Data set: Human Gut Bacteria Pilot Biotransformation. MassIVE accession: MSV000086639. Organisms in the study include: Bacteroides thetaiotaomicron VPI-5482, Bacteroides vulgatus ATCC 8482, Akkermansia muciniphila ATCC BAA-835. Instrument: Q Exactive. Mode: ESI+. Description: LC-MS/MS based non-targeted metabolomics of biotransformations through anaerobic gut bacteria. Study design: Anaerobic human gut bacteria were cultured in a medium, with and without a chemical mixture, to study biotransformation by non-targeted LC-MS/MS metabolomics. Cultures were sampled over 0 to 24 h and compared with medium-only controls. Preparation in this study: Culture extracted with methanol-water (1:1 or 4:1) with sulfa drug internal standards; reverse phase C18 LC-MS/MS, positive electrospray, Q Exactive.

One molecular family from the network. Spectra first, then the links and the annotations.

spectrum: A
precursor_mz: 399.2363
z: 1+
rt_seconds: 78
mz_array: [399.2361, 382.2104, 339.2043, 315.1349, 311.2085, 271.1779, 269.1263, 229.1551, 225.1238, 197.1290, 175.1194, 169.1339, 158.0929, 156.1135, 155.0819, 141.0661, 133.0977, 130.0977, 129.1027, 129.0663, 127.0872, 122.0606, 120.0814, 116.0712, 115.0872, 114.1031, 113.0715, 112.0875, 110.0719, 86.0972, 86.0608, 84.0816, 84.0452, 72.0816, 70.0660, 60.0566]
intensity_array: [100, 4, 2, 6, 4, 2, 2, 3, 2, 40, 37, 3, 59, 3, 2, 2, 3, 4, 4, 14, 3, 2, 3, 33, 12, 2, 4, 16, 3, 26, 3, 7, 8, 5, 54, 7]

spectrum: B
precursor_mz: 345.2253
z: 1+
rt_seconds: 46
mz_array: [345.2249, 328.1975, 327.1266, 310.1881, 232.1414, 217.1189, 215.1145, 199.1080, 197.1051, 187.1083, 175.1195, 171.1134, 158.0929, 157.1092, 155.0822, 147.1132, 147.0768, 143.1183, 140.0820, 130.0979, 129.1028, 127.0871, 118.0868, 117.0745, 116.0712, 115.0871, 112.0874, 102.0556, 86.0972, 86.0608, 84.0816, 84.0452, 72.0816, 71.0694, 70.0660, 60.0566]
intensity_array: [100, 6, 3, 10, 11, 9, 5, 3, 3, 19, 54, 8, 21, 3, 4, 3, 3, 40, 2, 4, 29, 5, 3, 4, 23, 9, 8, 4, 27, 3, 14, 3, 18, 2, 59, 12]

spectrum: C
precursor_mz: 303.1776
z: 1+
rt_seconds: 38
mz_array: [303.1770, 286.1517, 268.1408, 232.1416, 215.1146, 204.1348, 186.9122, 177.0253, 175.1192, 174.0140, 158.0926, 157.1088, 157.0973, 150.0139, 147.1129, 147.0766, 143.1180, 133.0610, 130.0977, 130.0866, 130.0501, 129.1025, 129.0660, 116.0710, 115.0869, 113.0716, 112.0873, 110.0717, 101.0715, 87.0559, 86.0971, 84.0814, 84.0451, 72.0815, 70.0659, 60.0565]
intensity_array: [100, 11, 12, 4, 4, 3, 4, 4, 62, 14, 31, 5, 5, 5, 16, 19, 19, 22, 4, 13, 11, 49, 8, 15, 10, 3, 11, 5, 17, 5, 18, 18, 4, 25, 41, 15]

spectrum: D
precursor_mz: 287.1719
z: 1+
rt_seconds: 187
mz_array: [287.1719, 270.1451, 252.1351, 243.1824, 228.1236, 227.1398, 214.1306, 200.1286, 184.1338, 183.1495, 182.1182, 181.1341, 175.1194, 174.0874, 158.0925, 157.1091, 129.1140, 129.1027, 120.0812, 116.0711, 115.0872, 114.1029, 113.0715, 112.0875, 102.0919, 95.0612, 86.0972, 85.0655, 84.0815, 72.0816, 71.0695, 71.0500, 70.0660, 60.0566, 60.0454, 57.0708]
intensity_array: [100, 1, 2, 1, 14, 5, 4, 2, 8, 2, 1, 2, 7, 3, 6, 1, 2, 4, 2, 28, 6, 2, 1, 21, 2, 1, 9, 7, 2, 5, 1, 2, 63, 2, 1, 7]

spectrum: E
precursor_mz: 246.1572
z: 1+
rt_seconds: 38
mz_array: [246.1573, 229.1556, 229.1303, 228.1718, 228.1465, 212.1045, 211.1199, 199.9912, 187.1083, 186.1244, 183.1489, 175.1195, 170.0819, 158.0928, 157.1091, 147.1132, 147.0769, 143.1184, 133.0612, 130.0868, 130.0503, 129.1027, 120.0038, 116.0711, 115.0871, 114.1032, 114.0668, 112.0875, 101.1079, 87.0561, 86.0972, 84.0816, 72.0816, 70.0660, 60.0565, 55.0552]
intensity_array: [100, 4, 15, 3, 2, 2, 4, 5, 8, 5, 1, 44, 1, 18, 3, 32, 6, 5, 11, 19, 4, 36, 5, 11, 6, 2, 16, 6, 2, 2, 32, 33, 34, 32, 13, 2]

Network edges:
B to A: +54.0110, +C3H2O
D to A: +112.0644, +C5H8N2O
C to B: +42.0477, +C3H6
E to C: +57.0204, +C2H3NO

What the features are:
A: Putatively Pyroglutamylisoleucylarginine (C17H30N6O5, [M+H]+): CCC(C)C(NC(=O)C1CCC(=O)N1)C(=O)NC(CCCN=C(N)N)C(=O)O Regioisomers cannot be ruled out by MS2.
B: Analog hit: leucylisoleucylarginine | CCC(C)C(NC(=O)C(N)CC(C)C)C(=O)NC(CCCN=C(N)N)C(=O)O | [M+H]+ | delta -56.0626 | -C4H8. So [M+H]+ of C14H28N6O4. The link is tentative.
D: Likely formula C12H22N4O4 ([M+H]+, ion C12H23N4O4+).
C: Assigned ions: 175.1192 C6H15N4O2+, 129.1025 C6H13N2O+, 70.0659 C4H8N+. The ion is best explained as C11H23N6O4+.
E: Level 3: related to the [M+H]+ ion of isoleucylarginine, CCC(C)C(N)C(=O)NC(CCCN=C(N)N)C(=O)O, with -C3H6 (-42.0470 Da). So [M+H]+ of C9H19N5O3. The formula is firmer than the structure.
